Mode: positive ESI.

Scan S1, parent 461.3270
{(355.2650, 100) (C24H35O2+), (356.2671, 22), (107.0852, 21) (C8H11+), (213.1657, 14), (337.2544, 12), (247.1714, 12), (211.1499, 10), (207.1354, 10), (161.1341, 10), (135.1172, 9) (C10H15+), (245.1507, 9), (173.1324, 9) (C13H17+), (254.2017, 9), (241.1965, 8) (C18H25+), (242.2064, 8), (149.1312, 7), (145.1011, 7) (C11H13+), (121.0995, 6)}
-> Composition C28H45O5+; not identified further. Confidence 0.99. tR 384 s.

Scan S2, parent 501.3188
{(413.2669, 100), (501.3181, 86) (C28H46NaO6+ (precursor)), (414.2709, 29), (431.2762, 13) (C24H40NaO5+ (loss of C4H6O)), (415.2737, 5)}
-> Likely formula C28H46O6 ([M+Na]+, ion C28H46NaO6+). Confidence 0.99. tR 381 s.
Ranked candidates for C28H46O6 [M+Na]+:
0.07 CCCC(=O)OC1CCC2(C)C(C1)CC(O)C1C2CC(O)C2(C)C(C(C)CCC(=O)O)CCC12 (in silico)
0.06 CC(CCC(=O)OCC=CCO)C1CCC2C3C(O)CC4CC(O)CCC4(C)C3CC(O)C12C
0.87 none of these

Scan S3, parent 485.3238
{(397.2711, 100) (C24H38NaO3+ (loss of C4H8O2)), (485.3238, 79) (C28H46NaO5+ (precursor)), (398.2753, 29), (399.2758, 4)}
-> Likely formula C28H46O5 ([M+Na]+, ion C28H46NaO5+). Confidence 0.97. tR 409 s.
Ranked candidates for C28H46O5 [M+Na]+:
0.06 CCCC(=O)OC1CCC2(C)C(C1)CC(O)C1C2CCC2(C)C(C(C)CCC(=O)O)CCC12 (in silico)
0.04 CC(CCC(=O)OCC=CCO)C1CCC2C3CCC4CC(O)CCC4(C)C3CC(O)C12C
0.04 CCCC(=O)OC1CCC2(C)C(CCC3C2CC(O)C2(C)C(C(C)CCC(=O)O)CCC32)C1 (in silico)
0.86 none of these

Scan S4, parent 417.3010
{(357.2803, 100) (C24H37O2+ (loss of C2H4O2)), (215.1802, 46) (C16H23+), (358.2818, 44), (175.1494, 37), (161.1328, 36) (C12H17+), (135.1169, 35) (C10H15+), (261.1844, 32) (C17H25O2+), (247.1718, 27), (121.1024, 26), (221.1529, 26) (C14H21O2+), (93.0703, 24) (C7H9+), (149.1320, 22) (C11H17+), (95.0877, 22), (207.1371, 20) (C13H19O2+), (105.0696, 20) (C8H9+), (133.1012, 20) (C10H13+), (107.0841, 20), (211.1461, 20)}
-> Composition C26H41O4+; not identified further. Likely class: Steroids and steroid derivatives. Confidence 1.00. tR 392 s.
Ranked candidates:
0.10 CC(=O)OC1CCC2(C)C(=CCC3C2CCC2(C)C(C(C)CCC(=O)O)CCC32)C1 as [M+H]+
0.10 CC(=O)OC1CCC2(C)C(CCC3C2CC(O)C2(C)C(C(C)CCC(=O)O)CCC32)C1 as [M+H-H2O]+
0.80 none of these

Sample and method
Sample origin: Catabacter hongkongensis
Acquired on: maXis
Extract: methanol
Strain: Catabacter hongkongensis AB8_9
Method: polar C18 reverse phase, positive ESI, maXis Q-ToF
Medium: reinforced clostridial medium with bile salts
Material: bacterial culture
Time: 72 h anaerobic incubation
Dataset: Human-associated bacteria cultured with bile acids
